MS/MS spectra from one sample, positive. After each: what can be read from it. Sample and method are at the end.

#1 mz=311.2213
293.2106 [100] C18H29O3+ (H2O lost), 67.0548 [49] C5H7+, 81.0703 [44] C6H9+, 55.0550 [44] C4H7+, 95.0859 [40] C7H11+, 71.0861 [34] C5H11+, 79.0547 [33] C6H7+, 93.0703 [32] C7H9+, 275.1998 [29], 311.2216 [29] precursor, 109.1013 [28] C8H13+, 91.0546 [28] C7H7+, 83.0860 [26] C6H11+, 95.0495 [25] C6H7O+, 274.0920 [25], 139.1116 [25] C9H15O+, 99.0807 [23] C6H11O+, 107.0856 [22] C8H11+, 151.1117 [21] C10H15O+, 55.0186 [20] C3H3O+, 69.0705 [19] C5H9+, 105.0702 [18] C8H9+, 121.0284 [18] C7H5O2+, 111.0807 [18] C7H11O+, 97.1014 [17] C7H13+, 119.0856 [16] C9H11+, 294.2141 [16], 121.1013 [15] C9H13+
The ion is C18H31O4+. Confidence 1.00. Retention time: 156 s.

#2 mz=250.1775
250.1774 [100] precursor, 81.0704 [6] C6H9+, 79.0548 [6] C6H7+, 93.0702 [6] C7H9+, 67.0549 [5] C5H7+, 59.0498 [5] C3H7O+, 91.0546 [5] C7H7+, 95.0859 [5] C7H11+, 105.0703 [4] C8H9+, 107.0858 [4] C8H11+, 56.9655 [3], 119.0857 [3] C9H11+, 69.0705 [3] C5H9+, 137.0459 [3], 109.0650 [3] C7H9O+, 133.1012 [2] C10H13+, 95.0496 [2] C6H7O+, 55.0550 [2] C4H7+, 117.0701 [2] C9H9+, 107.0495 [2] C7H7O+, 109.1013 [2] C8H13+, 131.0856 [2] C10H11+, 121.1015 [2] C9H13+, 129.0699 [2], 57.0706 [2] C4H9+, 145.1009 [2] C11H13+, 231.1378 [2], 133.0650 [2]
The ion is C13H25NNaO2+. This ion alone may not settle the call. Confidence 0.97. Retention time: 156 s.

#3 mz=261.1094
261.1090 [100] precursor, 91.0546 [21] C7H7+, 81.0703 [13] C6H9+, 79.0547 [11] C6H7+, 105.0703 [11] C8H9+, 93.0703 [10] C7H9+, 67.0548 [8] C5H7+, 55.0549 [8] C4H7+, 117.0699 [8] C9H9+, 214.2164 [6], 119.0859 [6] C9H11+, 69.0705 [6] C5H9+, 95.0858 [6] C7H11+, 131.0857 [6] C10H11+, 145.1008 [6] C11H13+, 143.0853 [6] C11H11+, 107.0856 [5] C8H11+, 129.0698 [5] C10H9+, 133.1011 [5] C10H13+, 121.1013 [5] C9H13+, 107.0496 [5] C7H7O+, 57.0707 [5] C4H9+, 147.0802 [4] C10H11O+, 74.0606 [4], 109.0648 [4] C7H9O+, 88.0760 [4], 259.2046 [4], 83.0859 [4] C6H11+
Ion C13H18NaO4+, likely [M+Na]+ of C13H18O4; structure open. Likely class: Benzene and substituted derivatives. This ion alone may not settle the call. Confidence 0.90. Retention time: 155 s.

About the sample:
Species: Mus musculus
MS platform: Q Exactive
Extract: methanol-water (1:1)
Material: heart slices
Latitude and longitude as deposited: 35.19 N, 97.44 W
Method: C8 column, positive mode, Q Exactive
Project: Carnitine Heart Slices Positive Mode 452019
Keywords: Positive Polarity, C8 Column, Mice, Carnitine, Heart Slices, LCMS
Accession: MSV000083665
